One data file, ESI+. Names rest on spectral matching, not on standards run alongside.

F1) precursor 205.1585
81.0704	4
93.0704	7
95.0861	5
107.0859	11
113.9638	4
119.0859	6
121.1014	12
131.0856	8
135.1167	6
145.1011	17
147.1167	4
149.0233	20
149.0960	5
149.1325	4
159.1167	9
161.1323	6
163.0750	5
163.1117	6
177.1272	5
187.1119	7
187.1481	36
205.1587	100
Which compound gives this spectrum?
Composition C14H21O+; not identified further. tR 9.6 min.
Fragment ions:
81.0704 C6H9+
93.0704 C7H9+
95.0861 C7H11+
107.0859 C8H11+ loss of C6H10O
119.0859 C9H11+ loss of C5H10O
121.1014 C9H13+ loss of C5H8O
131.0856 C10H11+ loss of C4H10O
135.1167 C10H15+ loss of C4H6O
145.1011 C11H13+ loss of C3H8O
147.1167 C11H15+ loss of C3H6O
149.0960 C10H13O+ loss of C4H8
149.1325 C11H17+ loss of C3H4O
159.1167 C12H15+ loss of C2H6O
161.1323 C12H17+ loss of C2H4O
163.1117 C11H15O+ loss of C3H6
177.1272 C12H17O+ loss of C2H4
187.1481 C14H19+ loss of H2O
205.1587 precursor

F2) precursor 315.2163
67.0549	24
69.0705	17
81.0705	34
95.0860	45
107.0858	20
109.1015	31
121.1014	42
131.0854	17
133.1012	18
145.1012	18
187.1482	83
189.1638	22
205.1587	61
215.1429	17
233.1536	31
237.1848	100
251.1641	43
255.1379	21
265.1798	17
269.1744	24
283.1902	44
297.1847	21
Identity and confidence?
Likely formula C17H30O5 ([M+H]+, ion C17H31O5+). tR 9.6 min.
Fragment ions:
67.0549 C5H7+
69.0705 C5H9+
81.0705 C6H9+
95.0860 C7H11+
107.0858 C8H11+
109.1015 C8H13+
121.1014 C9H13+
131.0854 C10H11+
133.1012 C10H13+
145.1012 C11H13+
187.1482 C14H19+
189.1638 C14H21+
205.1587 C14H21O+
215.1429 C15H19O+
233.1536 C15H21O2+ loss of C2H10O3
237.1848 C15H25O2+ loss of C2H6O3
251.1641 C15H23O3+ loss of C2H8O2
265.1798 C16H25O3+ loss of CH6O2
269.1744 C15H25O4+ loss of C2H6O
283.1902 C16H27O4+ loss of CH4O

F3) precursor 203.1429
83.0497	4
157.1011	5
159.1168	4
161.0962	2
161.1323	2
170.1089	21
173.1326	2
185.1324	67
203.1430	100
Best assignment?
Composition C14H19O+; not identified further. tR 9.6 min.
Fragment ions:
83.0497 C5H7O+
157.1011 C12H13+ loss of C2H6O
159.1168 C12H15+ loss of C2H4O
170.1089 C13H14+•
185.1324 C14H17+ loss of H2O
203.1430 precursor

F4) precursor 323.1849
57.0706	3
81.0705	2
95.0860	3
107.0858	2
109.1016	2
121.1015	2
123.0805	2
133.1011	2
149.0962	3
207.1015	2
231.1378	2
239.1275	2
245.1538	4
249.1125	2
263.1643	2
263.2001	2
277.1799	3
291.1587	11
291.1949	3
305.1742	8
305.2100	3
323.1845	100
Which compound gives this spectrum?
Composition C18H27O5+; not identified further. tR 9.6 min.
Fragment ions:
57.0706 C4H9+
81.0705 C6H9+
95.0860 C7H11+
107.0858 C8H11+
109.1016 C8H13+
121.1015 C9H13+
123.0805 C8H11O+
133.1011 C10H13+
149.0962 C10H13O+
207.1015 C12H15O3+
231.1378 C15H19O2+ loss of C3H8O3
239.1275 C13H19O4+ loss of C5H8O
245.1538 C16H21O2+ loss of C2H6O3
249.1125 C14H17O4+ loss of C4H10O
263.1643 C16H23O3+ loss of C2H4O2
277.1799 C17H25O3+ loss of CH2O2
291.1587 C17H23O4+ loss of CH4O
323.1845 precursor

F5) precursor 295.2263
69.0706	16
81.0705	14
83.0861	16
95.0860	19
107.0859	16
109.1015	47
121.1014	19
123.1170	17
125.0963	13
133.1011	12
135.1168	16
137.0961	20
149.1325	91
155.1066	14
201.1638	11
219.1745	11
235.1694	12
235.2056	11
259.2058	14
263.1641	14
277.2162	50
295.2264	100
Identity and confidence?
Composition C18H31O3+; not identified further. tR 9.6 min.
Fragment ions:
69.0706 C5H9+
81.0705 C6H9+
83.0861 C6H11+
95.0860 C7H11+
107.0859 C8H11+
109.1015 C8H13+
121.1014 C9H13+
123.1170 C9H15+
125.0963 C8H13O+
133.1011 C10H13+
135.1168 C10H15+
137.0961 C9H13O+
149.1325 C11H17+
155.1066 C9H15O2+
201.1638 C15H21+ loss of C3H10O3
219.1745 C15H23O+ loss of C3H8O2
235.1694 C15H23O2+ loss of C3H8O
235.2056 C16H27O+ loss of C2H4O2
259.2058 C18H27O+ loss of 2 H2O
277.2162 C18H29O2+ loss of H2O
295.2264 precursor

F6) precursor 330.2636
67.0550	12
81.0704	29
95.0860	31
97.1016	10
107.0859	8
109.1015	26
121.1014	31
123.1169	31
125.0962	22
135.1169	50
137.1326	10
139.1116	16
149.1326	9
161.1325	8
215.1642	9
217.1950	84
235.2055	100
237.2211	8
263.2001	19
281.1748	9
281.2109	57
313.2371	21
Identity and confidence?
Composition C18H36NO4+; not identified further. tR 9.6 min.
Fragment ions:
67.0550 C5H7+
81.0704 C6H9+
95.0860 C7H11+
97.1016 C7H13+
107.0859 C8H11+
109.1015 C8H13+
121.1014 C9H13+
123.1169 C9H15+
125.0962 C8H13O+
135.1169 C10H15+
137.1326 C10H17+
139.1116 C9H15O+
149.1326 C11H17+
161.1325 C12H17+
215.1642 C12H23O3+
217.1950 C16H25+
235.2055 C16H27O+ loss of C2H9NO3
237.2211 C16H29O+ loss of C2H7NO3
281.2109 C17H29O3+ loss of CH7NO
313.2371 C18H33O4+ loss of NH3

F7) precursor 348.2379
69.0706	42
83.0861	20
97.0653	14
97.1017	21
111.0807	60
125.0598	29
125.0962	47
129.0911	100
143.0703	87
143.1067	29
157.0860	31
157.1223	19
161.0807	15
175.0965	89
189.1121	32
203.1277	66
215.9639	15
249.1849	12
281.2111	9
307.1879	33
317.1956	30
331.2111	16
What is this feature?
Likely formula C17H30O6 ([M+NH4]+, ion C17H34NO6+). tR 9.7 min.
Fragment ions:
69.0706 C5H9+
83.0861 C6H11+
97.0653 C6H9O+
97.1017 C7H13+
111.0807 C7H11O+
125.0598 C7H9O2+
125.0962 C8H13O+
129.0911 C7H13O2+
143.0703 C7H11O3+
143.1067 C8H15O2+
157.0860 C8H13O3+
157.1223 C9H17O2+
161.0807 C7H13O4+
175.0965 C8H15O4+
189.1121 C9H17O4+
203.1277 C10H19O4+
249.1849 C16H25O2+ loss of CH9NO4
317.1956 C16H29O6+ loss of CH5N

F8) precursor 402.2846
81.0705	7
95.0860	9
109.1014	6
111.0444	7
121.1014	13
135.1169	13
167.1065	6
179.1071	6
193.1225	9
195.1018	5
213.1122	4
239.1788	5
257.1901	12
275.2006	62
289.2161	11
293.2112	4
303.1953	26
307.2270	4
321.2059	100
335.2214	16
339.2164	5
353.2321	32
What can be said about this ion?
Likely formula C21H36O6 ([M+NH4]+, ion C21H40NO6+). tR 9.7 min.
Fragment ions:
81.0705 C6H9+
95.0860 C7H11+
109.1014 C8H13+
111.0444 C6H7O2+
121.1014 C9H13+
135.1169 C10H15+
167.1065 C10H15O2+
179.1071 C11H15O2+
193.1225 C12H17O2+
195.1018 C11H15O3+
213.1122 C11H17O4+
257.1901 C18H25O+
275.2006 C18H27O2+
289.2161 C19H29O2+
293.2112 C18H29O3+
303.1953 C19H27O3+ loss of C2H13NO3
307.2270 C19H31O3+ loss of C2H9NO3
321.2059 C19H29O4+ loss of C2H11NO2
335.2214 C20H31O4+ loss of CH9NO2
339.2164 C19H31O5+ loss of C2H9NO
353.2321 C20H33O5+ loss of CH7NO

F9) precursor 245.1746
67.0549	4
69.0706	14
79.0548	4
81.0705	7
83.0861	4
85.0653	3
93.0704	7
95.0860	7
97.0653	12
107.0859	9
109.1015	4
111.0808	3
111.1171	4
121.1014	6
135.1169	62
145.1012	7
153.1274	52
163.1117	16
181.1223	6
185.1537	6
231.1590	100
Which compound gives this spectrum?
Likely formula C13H24O4 ([M+H]+, ion C13H25O4+). Likely class: Fatty Acyls. tR 9.7 min.
Chance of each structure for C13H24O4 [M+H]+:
Dimethyl undecanedioate, COC(=O)CCCCCCCCCC(=O)OC 14%
12-methoxy-12-oxododecanoic acid, COC(=O)CCCCCCCCCCC(=O)O 4%
not listed 82%
Fragment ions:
67.0549 C5H7+
69.0706 C5H9+
81.0705 C6H9+
83.0861 C6H11+
93.0704 C7H9+
95.0860 C7H11+
97.0653 C6H9O+
107.0859 C8H11+
121.1014 C9H13+
135.1169 C10H15+
145.1012 C11H13+
153.1274 C10H17O+ loss of C3H8O3
163.1117 C11H15O+ loss of C2H10O3
181.1223 C11H17O2+ loss of C2H8O2
185.1537 C11H21O2+ loss of C2H4O2
231.1590 C12H23O4+ loss of CH2

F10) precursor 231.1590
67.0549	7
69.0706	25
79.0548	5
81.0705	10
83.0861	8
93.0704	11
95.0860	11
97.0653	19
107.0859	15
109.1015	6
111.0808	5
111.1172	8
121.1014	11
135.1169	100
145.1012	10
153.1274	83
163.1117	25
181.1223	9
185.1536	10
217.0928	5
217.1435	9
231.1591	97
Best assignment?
Composition C12H23O4+; not identified further. Possibly an in-source product of F9. tR 9.7 min.
Fragment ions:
67.0549 C5H7+
69.0706 C5H9+
79.0548 C6H7+
81.0705 C6H9+
83.0861 C6H11+
93.0704 C7H9+
95.0860 C7H11+
97.0653 C6H9O+
107.0859 C8H11+
109.1015 C8H13+
111.0808 C7H11O+
111.1172 C8H15+
121.1014 C9H13+
135.1169 C10H15+ loss of C2H8O4
145.1012 C11H13+ loss of CH10O4
153.1274 C10H17O+ loss of C2H6O3
163.1117 C11H15O+ loss of CH8O3
181.1223 C11H17O2+ loss of CH6O2
185.1536 C11H21O2+ loss of CH2O2
217.1435 C11H21O4+ loss of CH2
231.1591 precursor

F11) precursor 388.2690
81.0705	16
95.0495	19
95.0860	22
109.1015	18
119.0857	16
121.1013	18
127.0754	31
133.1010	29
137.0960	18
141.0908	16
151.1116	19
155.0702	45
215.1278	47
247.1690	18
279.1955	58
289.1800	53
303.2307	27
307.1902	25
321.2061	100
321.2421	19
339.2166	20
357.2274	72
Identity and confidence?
Likely formula C20H34O6 ([M+NH4]+, ion C20H38NO6+). tR 9.7 min.
Fragment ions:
81.0705 C6H9+
95.0495 C6H7O+
95.0860 C7H11+
109.1015 C8H13+
119.0857 C9H11+
121.1013 C9H13+
127.0754 C7H11O2+
133.1010 C10H13+
137.0960 C9H13O+
141.0908 C8H13O2+
151.1116 C10H15O+
155.0702 C8H11O3+
215.1278 C11H19O4+
279.1955 C17H27O3+
289.1800 C18H25O3+ loss of C2H13NO3
307.1902 C18H27O4+ loss of C2H11NO2
321.2061 C19H29O4+ loss of CH9NO2
339.2166 C19H31O5+ loss of CH7NO
357.2274 C19H33O6+ loss of CH5N

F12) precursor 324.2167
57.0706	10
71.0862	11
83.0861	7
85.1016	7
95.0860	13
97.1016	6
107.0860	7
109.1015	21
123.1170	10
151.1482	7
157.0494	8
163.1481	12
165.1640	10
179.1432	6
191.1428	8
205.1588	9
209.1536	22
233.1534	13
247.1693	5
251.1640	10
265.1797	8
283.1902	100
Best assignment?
Composition C18H30NO4+; not identified further. tR 9.8 min.
Fragment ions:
57.0706 C4H9+
71.0862 C5H11+
83.0861 C6H11+
85.1016 C6H13+
95.0860 C7H11+
97.1016 C7H13+
107.0860 C8H11+
109.1015 C8H13+
123.1170 C9H15+
151.1482 C11H19+
157.0494 C7H9O4+
163.1481 C12H19+
165.1640 C12H21+
179.1432 C12H19O+
191.1428 C13H19O+
205.1588 C14H21O+
209.1536 C13H21O2+
233.1534 C15H21O2+ loss of C3H9NO2
247.1693 C16H23O2+ loss of C2H7NO2
251.1640 C15H23O3+ loss of C3H7NO
265.1797 C16H25O3+ loss of C2H5NO
283.1902 C16H27O4+ loss of C2H3N

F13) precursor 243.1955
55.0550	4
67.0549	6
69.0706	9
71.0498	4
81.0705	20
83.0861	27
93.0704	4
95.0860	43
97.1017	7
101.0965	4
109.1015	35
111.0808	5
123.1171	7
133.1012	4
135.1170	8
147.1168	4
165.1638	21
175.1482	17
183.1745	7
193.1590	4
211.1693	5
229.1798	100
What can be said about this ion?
Likely formula C14H26O3 ([M+H]+, ion C14H27O3+). tR 9.8 min.
Chance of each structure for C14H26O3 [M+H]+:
methyl 11-oxotridecanoate, CCC(=O)CCCCCCCCCC(=O)OC 14%
not listed 86%
Fragment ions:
67.0549 C5H7+
69.0706 C5H9+
81.0705 C6H9+
83.0861 C6H11+
93.0704 C7H9+
95.0860 C7H11+
97.1017 C7H13+
109.1015 C8H13+
111.0808 C7H11O+
123.1171 C9H15+
147.1168 C11H15+ loss of C3H12O3
165.1638 C12H21+ loss of C2H6O3
175.1482 C13H19+ loss of CH8O3
183.1745 C12H23O+ loss of C2H4O2
193.1590 C13H21O+ loss of CH6O2
211.1693 C13H23O2+ loss of CH4O
229.1798 C13H25O3+ loss of CH2

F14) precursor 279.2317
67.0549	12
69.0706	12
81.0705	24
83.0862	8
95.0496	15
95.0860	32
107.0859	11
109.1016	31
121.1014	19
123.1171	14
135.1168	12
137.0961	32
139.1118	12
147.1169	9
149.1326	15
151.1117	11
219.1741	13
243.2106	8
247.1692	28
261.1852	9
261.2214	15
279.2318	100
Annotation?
Composition C18H31O2+; not identified further. tR 9.8 min.
Fragment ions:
67.0549 C5H7+
69.0706 C5H9+
81.0705 C6H9+
83.0862 C6H11+
95.0496 C6H7O+
95.0860 C7H11+
107.0859 C8H11+
109.1016 C8H13+
121.1014 C9H13+
123.1171 C9H15+
135.1168 C10H15+
137.0961 C9H13O+
139.1118 C9H15O+
147.1169 C11H15+
149.1326 C11H17+
151.1117 C10H15O+
219.1741 C15H23O+ loss of C3H8O
243.2106 C18H27+ loss of 2 H2O
261.2214 C18H29O+ loss of H2O
279.2318 precursor

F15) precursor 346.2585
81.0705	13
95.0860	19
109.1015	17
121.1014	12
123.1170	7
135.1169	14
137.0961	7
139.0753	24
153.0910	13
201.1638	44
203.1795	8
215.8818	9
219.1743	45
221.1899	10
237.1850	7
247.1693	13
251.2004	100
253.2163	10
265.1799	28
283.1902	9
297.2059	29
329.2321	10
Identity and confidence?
Composition C18H36NO5+; not identified further. tR 9.8 min.
Fragment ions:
81.0705 C6H9+
95.0860 C7H11+
109.1015 C8H13+
121.1014 C9H13+
123.1170 C9H15+
135.1169 C10H15+
137.0961 C9H13O+
139.0753 C8H11O2+
153.0910 C9H13O2+
201.1638 C15H21+
203.1795 C15H23+
219.1743 C15H23O+
221.1899 C15H25O+
237.1850 C15H25O2+
247.1693 C16H23O2+ loss of C2H13NO3
251.2004 C16H27O2+ loss of C2H9NO3
253.2163 C16H29O2+ loss of C2H7NO3
265.1799 C16H25O3+ loss of C2H11NO2
283.1902 C16H27O4+ loss of C2H9NO
297.2059 C17H29O4+ loss of CH7NO
329.2321 C18H33O5+ loss of NH3

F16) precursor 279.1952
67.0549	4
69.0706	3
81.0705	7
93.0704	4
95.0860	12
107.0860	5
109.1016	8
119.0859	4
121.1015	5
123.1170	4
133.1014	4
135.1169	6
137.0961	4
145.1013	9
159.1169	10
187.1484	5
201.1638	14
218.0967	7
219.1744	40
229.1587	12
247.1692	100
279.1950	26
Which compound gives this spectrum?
Composition C17H27O3+; not identified further. tR 9.8 min.
Fragment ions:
81.0705 C6H9+
95.0860 C7H11+
107.0860 C8H11+
109.1016 C8H13+
119.0859 C9H11+
121.1015 C9H13+
123.1170 C9H15+
135.1169 C10H15+
145.1013 C11H13+
159.1169 C12H15+
187.1484 C14H19+ loss of C3H8O3
201.1638 C15H21+ loss of C2H6O3
219.1744 C15H23O+ loss of C2H4O2
229.1587 C16H21O+ loss of CH6O2
247.1692 C16H23O2+ loss of CH4O
279.1950 precursor

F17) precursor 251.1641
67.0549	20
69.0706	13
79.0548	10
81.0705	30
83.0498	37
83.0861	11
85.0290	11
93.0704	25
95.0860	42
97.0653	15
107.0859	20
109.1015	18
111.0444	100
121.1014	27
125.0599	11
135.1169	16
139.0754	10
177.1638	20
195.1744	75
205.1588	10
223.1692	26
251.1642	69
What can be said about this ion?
Composition C15H23O3+; not identified further. tR 9.9 min.
Fragment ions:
67.0549 C5H7+
69.0706 C5H9+
79.0548 C6H7+
81.0705 C6H9+
83.0498 C5H7O+
83.0861 C6H11+
85.0290 C4H5O2+
93.0704 C7H9+
95.0860 C7H11+
97.0653 C6H9O+
107.0859 C8H11+
109.1015 C8H13+
111.0444 C6H7O2+
121.1014 C9H13+
125.0599 C7H9O2+
135.1169 C10H15+
139.0754 C8H11O2+
177.1638 C13H21+ loss of C2H2O3
195.1744 C13H23O+ loss of C2O2
205.1588 C14H21O+ loss of CH2O2
223.1692 C14H23O2+ loss of CO
251.1642 precursor

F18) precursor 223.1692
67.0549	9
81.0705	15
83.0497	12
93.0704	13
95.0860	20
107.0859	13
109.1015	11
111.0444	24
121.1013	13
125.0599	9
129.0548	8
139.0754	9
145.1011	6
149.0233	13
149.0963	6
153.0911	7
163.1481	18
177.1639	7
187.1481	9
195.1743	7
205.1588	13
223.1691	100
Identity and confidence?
Composition C14H23O2+; not identified further. May be an in-source fragment of F17. tR 9.9 min.
Fragment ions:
67.0549 C5H7+
81.0705 C6H9+
83.0497 C5H7O+
93.0704 C7H9+
95.0860 C7H11+
107.0859 C8H11+
109.1015 C8H13+
111.0444 C6H7O2+
121.1013 C9H13+
125.0599 C7H9O2+ loss of C7H14
139.0754 C8H11O2+ loss of C6H12
145.1011 C11H13+ loss of C3H10O2
149.0963 C10H13O+ loss of C4H10O
153.0911 C9H13O2+ loss of C5H10
163.1481 C12H19+ loss of C2H4O2
177.1639 C13H21+ loss of CH2O2
187.1481 C14H19+ loss of 2 H2O
195.1743 C13H23O+ loss of CO
205.1588 C14H21O+ loss of H2O
223.1691 precursor

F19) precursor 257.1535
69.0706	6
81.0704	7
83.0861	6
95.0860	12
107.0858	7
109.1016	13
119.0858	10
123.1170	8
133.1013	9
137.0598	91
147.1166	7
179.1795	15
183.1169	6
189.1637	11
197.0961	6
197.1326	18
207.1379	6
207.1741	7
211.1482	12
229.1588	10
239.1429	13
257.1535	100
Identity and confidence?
Composition C17H21O2+; not identified further. tR 9.9 min.
Fragment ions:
69.0706 C5H9+
81.0704 C6H9+
83.0861 C6H11+
95.0860 C7H11+
107.0858 C8H11+
109.1016 C8H13+
119.0858 C9H11+
123.1170 C9H15+
133.1013 C10H13+
137.0598 C8H9O2+
147.1166 C11H15+
183.1169 C14H15+ loss of C3H6O2
197.0961 C14H13O+ loss of C3H8O
197.1326 C15H17+ loss of C2H4O2
207.1379 C13H19O2+ loss of C4H2
211.1482 C16H19+ loss of CH2O2
229.1588 C16H21O+ loss of CO
239.1429 C17H19O+ loss of H2O
257.1535 precursor

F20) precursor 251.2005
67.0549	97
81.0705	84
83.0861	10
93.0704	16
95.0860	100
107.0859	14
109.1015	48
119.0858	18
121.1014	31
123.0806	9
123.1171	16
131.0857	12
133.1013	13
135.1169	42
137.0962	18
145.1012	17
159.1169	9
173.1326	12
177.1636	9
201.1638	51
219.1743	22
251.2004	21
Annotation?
Composition C16H27O2+; not identified further. Likely class: Fatty Acyls. tR 9.9 min.
Fragment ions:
67.0549 C5H7+
81.0705 C6H9+
83.0861 C6H11+
93.0704 C7H9+
95.0860 C7H11+
107.0859 C8H11+
109.1015 C8H13+
119.0858 C9H11+
121.1014 C9H13+
123.0806 C8H11O+
123.1171 C9H15+
131.0857 C10H11+
133.1013 C10H13+
135.1169 C10H15+
137.0962 C9H13O+
173.1326 C13H17+ loss of C3H10O2
177.1636 C13H21+ loss of C3H6O2
201.1638 C15H21+ loss of CH6O2
219.1743 C15H23O+ loss of CH4O
251.2004 precursor

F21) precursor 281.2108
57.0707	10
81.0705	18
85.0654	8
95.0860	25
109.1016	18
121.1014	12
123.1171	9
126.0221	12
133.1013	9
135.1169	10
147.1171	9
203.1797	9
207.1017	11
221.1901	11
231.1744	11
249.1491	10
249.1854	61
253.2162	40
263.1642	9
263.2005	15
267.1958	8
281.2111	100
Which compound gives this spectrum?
Composition C17H29O3+; not identified further. tR 9.9 min.
Fragment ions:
57.0707 C4H9+
81.0705 C6H9+
85.0654 C5H9O+
95.0860 C7H11+
109.1016 C8H13+
121.1014 C9H13+
123.1171 C9H15+
133.1013 C10H13+
135.1169 C10H15+
147.1171 C11H15+
203.1797 C15H23+ loss of C2H6O3
221.1901 C15H25O+ loss of C2H4O2
231.1744 C16H23O+ loss of CH6O2
249.1854 C16H25O2+ loss of CH4O
253.2162 C16H29O2+ loss of CO
263.2005 C17H27O2+ loss of H2O
267.1958 C16H27O3+ loss of CH2
281.2111 precursor

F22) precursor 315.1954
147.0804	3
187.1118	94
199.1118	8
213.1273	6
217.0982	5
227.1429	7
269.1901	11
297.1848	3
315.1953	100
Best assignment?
Putatively 1,4a-dimethyl-9-oxo-7-propan-2-yl-3,4,10,10a-tetrahydro-2H-phenanthrene-1-carboxylic acid (C20H26O3, [M+H]+): CC(C)c1ccc2c(c1)C(=O)CC1C(C)(C(=O)O)CCCC21C. Class: Lipids and lipid-like molecules / Prenol lipids. tR 9.9 min.
Fragment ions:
147.0804 C10H11O+
187.1118 C13H15O+
199.1118 C14H15O+
213.1273 C15H17O+
227.1429 C16H19O+ loss of C4H8O2
269.1901 C19H25O+ loss of CH2O2
315.1953 precursor

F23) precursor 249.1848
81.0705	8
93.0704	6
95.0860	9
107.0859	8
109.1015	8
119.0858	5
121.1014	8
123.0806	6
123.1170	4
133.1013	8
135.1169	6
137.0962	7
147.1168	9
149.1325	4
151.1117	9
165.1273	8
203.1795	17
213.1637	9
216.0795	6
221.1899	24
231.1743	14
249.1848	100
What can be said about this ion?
Composition C16H25O2+; not identified further. Co-elutes with F21, which gives this ion as a fragment: possibly formed in the source. tR 10.0 min.
Fragment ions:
81.0705 C6H9+
93.0704 C7H9+
95.0860 C7H11+
107.0859 C8H11+
109.1015 C8H13+
119.0858 C9H11+
121.1014 C9H13+
123.0806 C8H11O+
123.1170 C9H15+
133.1013 C10H13+
135.1169 C10H15+
137.0962 C9H13O+
147.1168 C11H15+
149.1325 C11H17+
151.1117 C10H15O+ loss of C6H10O
165.1273 C11H17O+ loss of C5H8O
203.1795 C15H23+ loss of CH2O2
213.1637 C16H21+ loss of 2 H2O
221.1899 C15H25O+ loss of CO
231.1743 C16H23O+ loss of H2O
249.1848 precursor

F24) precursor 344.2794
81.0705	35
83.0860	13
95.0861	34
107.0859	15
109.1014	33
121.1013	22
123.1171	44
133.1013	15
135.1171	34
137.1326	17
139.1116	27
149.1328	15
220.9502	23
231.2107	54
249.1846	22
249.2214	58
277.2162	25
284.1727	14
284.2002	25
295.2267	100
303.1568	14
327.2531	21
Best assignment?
Composition C19H38NO4+; not identified further. tR 10.0 min.
Fragment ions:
81.0705 C6H9+
83.0860 C6H11+
95.0861 C7H11+
107.0859 C8H11+
109.1014 C8H13+
121.1013 C9H13+
123.1171 C9H15+
133.1013 C10H13+
135.1171 C10H15+
137.1326 C10H17+
139.1116 C9H15O+
149.1328 C11H17+
231.2107 C17H27+
249.1846 C16H25O2+ loss of C3H13NO2
249.2214 C17H29O+ loss of C2H9NO3
277.2162 C18H29O2+ loss of CH9NO2
295.2267 C18H31O3+ loss of CH7NO
327.2531 C19H35O4+ loss of NH3

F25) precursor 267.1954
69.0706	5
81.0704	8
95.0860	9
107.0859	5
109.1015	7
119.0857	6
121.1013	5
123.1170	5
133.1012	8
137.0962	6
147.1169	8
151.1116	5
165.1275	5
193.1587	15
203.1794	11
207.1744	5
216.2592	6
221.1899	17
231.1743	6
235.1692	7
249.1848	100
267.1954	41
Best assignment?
Composition C16H27O3+; not identified further. Possibly formed in the source. tR 10.0 min.
Fragment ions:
69.0706 C5H9+
81.0704 C6H9+
95.0860 C7H11+
107.0859 C8H11+
109.1015 C8H13+
119.0857 C9H11+
121.1013 C9H13+
123.1170 C9H15+
133.1012 C10H13+
137.0962 C9H13O+
147.1169 C11H15+
151.1116 C10H15O+
165.1275 C11H17O+
193.1587 C13H21O+ loss of C3H6O2
203.1794 C15H23+ loss of CH2O2 + H2O
207.1744 C14H23O+ loss of C2H4O2
221.1899 C15H25O+ loss of CH2O2
231.1743 C16H23O+ loss of 2 H2O
235.1692 C15H23O2+ loss of CH4O
249.1848 C16H25O2+ loss of H2O
267.1954 precursor

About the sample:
Study organism: Synechococcus and Environmental
MS platform: Q-Exactive HF
Preparation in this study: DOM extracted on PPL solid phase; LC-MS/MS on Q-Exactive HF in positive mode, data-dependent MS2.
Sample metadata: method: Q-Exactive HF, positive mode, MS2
Project: InterLab DOM Comparison Lab 8 - Raw and mzML files
Tags: InterLab DOM Samples
